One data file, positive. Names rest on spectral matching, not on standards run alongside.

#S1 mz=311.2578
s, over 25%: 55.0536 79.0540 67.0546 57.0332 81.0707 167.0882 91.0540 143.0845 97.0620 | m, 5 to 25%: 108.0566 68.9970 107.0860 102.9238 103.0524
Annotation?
Composition C19H35O3+; not identified further. RT = 1.3 min.
Peak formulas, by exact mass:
- 143.0845 = C11H11+
- 108.0566 = C7H8O+•
- 107.0860 = C8H11+
- 91.0540 = C7H7+
- 81.0707 = C6H9+
- 79.0540 = C6H7+
- 68.9970 = C3HO2+
- 67.0546 = C5H7+
- 57.0332 = C3H5O+
- 55.0536 = C4H7+
Structure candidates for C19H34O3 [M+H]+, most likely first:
- S-Methoprene, COC(C)(C)CCCC(C)CC=CC(C)=CC(=O)OC(C)C (0.24)
- other (0.76)

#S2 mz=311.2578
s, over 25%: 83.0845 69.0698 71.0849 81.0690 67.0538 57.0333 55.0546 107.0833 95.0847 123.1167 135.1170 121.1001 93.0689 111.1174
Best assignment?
Composition C19H35O3+; not identified further. RT = 2.5 min.
Peak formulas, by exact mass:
- 135.1170 = C10H15+
- 123.1167 = C9H15+
- 111.1174 = C8H15+
- 95.0847 = C7H11+
- 93.0689 = C7H9+
- 83.0845 = C6H11+
- 81.0690 = C6H9+
- 71.0849 = C5H11+
- 69.0698 = C5H9+
- 67.0538 = C5H7+
- 57.0333 = C3H5O+
- 55.0546 = C4H7+

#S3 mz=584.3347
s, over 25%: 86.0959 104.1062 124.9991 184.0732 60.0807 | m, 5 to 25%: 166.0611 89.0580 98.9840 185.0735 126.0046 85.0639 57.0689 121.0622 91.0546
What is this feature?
Composition C30H51NO8P+; not identified further. RT = 1.0 min.
Peak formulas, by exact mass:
- 184.0732 = C5H15NO4P+
- 124.9991 = C2H6O4P+
- 104.1062 = C5H14NO+
- 98.9840 = H4O4P+
- 91.0546 = C7H7+
- 86.0959 = C5H12N+
- 85.0639 = C5H9O+
- 60.0807 = C3H10N+
- 57.0689 = C4H9+

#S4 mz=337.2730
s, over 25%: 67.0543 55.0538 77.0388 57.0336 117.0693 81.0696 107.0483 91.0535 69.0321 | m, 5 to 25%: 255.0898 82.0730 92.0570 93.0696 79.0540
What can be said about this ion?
Composition C21H37O3+; not identified further. RT = 2.3 min.
Peak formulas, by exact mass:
- 117.0693 = C9H9+
- 107.0483 = C7H7O+
- 93.0696 = C7H9+
- 91.0535 = C7H7+
- 81.0696 = C6H9+
- 79.0540 = C6H7+
- 77.0388 = C6H5+
- 67.0543 = C5H7+
- 57.0336 = C3H5O+
- 55.0538 = C4H7+

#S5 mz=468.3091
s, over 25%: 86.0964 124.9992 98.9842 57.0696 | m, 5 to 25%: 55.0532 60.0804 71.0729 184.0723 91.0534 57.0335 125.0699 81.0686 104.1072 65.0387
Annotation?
C22H46NO7P, [M+H]+: LPC 14:0 or an isomer (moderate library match). RT = 1.8 min.
Peak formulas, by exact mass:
- 184.0723 = C5H15NO4P+
- 124.9992 = C2H6O4P+
- 104.1072 = C5H14NO+
- 98.9842 = H4O4P+
- 86.0964 = C5H12N+
- 60.0804 = C3H10N+
- 57.0696 = C4H9+
- 57.0335 = C3H5O+
- 55.0532 = C4H7+

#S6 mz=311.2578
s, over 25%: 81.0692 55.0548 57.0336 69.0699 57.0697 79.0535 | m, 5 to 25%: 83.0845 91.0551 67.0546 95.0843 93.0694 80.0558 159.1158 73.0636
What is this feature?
Composition C19H35O3+; not identified further. RT = 2.4 min.
Peak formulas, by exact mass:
- 159.1158 = C12H15+
- 93.0694 = C7H9+
- 91.0551 = C7H7+
- 83.0845 = C6H11+
- 81.0692 = C6H9+
- 79.0535 = C6H7+
- 69.0699 = C5H9+
- 67.0546 = C5H7+
- 57.0697 = C4H9+
- 57.0336 = C3H5O+
- 55.0548 = C4H7+

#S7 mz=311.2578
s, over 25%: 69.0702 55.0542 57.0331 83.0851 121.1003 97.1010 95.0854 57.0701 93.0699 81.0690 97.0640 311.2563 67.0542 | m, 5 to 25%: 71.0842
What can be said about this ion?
Composition C19H35O3+; not identified further. Class: Glycerolipids. RT = 2.2 min.
Peak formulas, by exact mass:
- 311.2563 = C19H35O3+ (precursor)
- 121.1003 = C9H13+
- 97.1010 = C7H13+
- 97.0640 = C6H9O+
- 95.0854 = C7H11+
- 93.0699 = C7H9+
- 83.0851 = C6H11+
- 81.0690 = C6H9+
- 69.0702 = C5H9+
- 67.0542 = C5H7+
- 57.0701 = C4H9+
- 57.0331 = C3H5O+
- 55.0542 = C4H7+

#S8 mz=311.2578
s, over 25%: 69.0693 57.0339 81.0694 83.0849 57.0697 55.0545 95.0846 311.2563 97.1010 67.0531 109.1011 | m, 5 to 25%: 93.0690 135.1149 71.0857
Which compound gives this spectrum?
Composition C19H35O3+; not identified further. Class: Glycerolipids. RT = 2.3 min.
Peak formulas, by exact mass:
- 311.2563 = C19H35O3+ (precursor)
- 109.1011 = C8H13+
- 97.1010 = C7H13+
- 95.0846 = C7H11+
- 93.0690 = C7H9+
- 83.0849 = C6H11+
- 81.0694 = C6H9+
- 71.0857 = C5H11+
- 69.0693 = C5H9+
- 57.0697 = C4H9+
- 57.0339 = C3H5O+
- 55.0545 = C4H7+

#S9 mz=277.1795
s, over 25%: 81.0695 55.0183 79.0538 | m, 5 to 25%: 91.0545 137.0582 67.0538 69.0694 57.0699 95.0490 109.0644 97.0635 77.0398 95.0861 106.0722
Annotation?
Composition C17H25O3+; not identified further. RT = 2.4 min.
Peak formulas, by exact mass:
- 109.0644 = C7H9O+
- 95.0861 = C7H11+
- 95.0490 = C6H7O+
- 91.0545 = C7H7+
- 81.0695 = C6H9+
- 79.0538 = C6H7+
- 69.0694 = C5H9+
- 67.0538 = C5H7+
- 57.0699 = C4H9+
- 55.0183 = C3H3O+

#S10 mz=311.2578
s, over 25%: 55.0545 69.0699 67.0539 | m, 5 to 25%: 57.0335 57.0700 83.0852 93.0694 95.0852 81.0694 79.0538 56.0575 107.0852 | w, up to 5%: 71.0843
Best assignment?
Composition C19H35O3+; not identified further. Class: Glycerolipids. RT = 2.0 min.
Peak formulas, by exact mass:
- 107.0852 = C8H11+
- 95.0852 = C7H11+
- 93.0694 = C7H9+
- 83.0852 = C6H11+
- 81.0694 = C6H9+
- 79.0538 = C6H7+
- 69.0699 = C5H9+
- 67.0539 = C5H7+
- 57.0700 = C4H9+
- 57.0335 = C3H5O+
- 55.0545 = C4H7+

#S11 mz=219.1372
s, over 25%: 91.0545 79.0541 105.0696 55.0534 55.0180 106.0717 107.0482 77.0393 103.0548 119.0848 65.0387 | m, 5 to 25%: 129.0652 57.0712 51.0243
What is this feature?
Composition C14H19O2+; not identified further. RT = 2.1 min.
Peak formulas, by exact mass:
- 119.0848 = C9H11+
- 107.0482 = C7H7O+
- 105.0696 = C8H9+
- 103.0548 = C8H7+
- 91.0545 = C7H7+
- 79.0541 = C6H7+
- 77.0393 = C6H5+
- 65.0387 = C5H5+
- 55.0534 = C4H7+
- 55.0180 = C3H3O+

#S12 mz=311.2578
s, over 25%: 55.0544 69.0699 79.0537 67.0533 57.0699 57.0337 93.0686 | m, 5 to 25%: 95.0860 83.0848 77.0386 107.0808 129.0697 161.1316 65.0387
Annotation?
Composition C19H35O3+; not identified further. RT = 2.4 min.
Peak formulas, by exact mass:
- 161.1316 = C12H17+
- 129.0697 = C10H9+
- 95.0860 = C7H11+
- 83.0848 = C6H11+
- 79.0537 = C6H7+
- 77.0386 = C6H5+
- 69.0699 = C5H9+
- 67.0533 = C5H7+
- 65.0387 = C5H5+
- 57.0699 = C4H9+
- 57.0337 = C3H5O+
- 55.0544 = C4H7+

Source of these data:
Organism or sample type: Tunicata
Mass spectrometer: 6545 Q-TOF LC/MS
Study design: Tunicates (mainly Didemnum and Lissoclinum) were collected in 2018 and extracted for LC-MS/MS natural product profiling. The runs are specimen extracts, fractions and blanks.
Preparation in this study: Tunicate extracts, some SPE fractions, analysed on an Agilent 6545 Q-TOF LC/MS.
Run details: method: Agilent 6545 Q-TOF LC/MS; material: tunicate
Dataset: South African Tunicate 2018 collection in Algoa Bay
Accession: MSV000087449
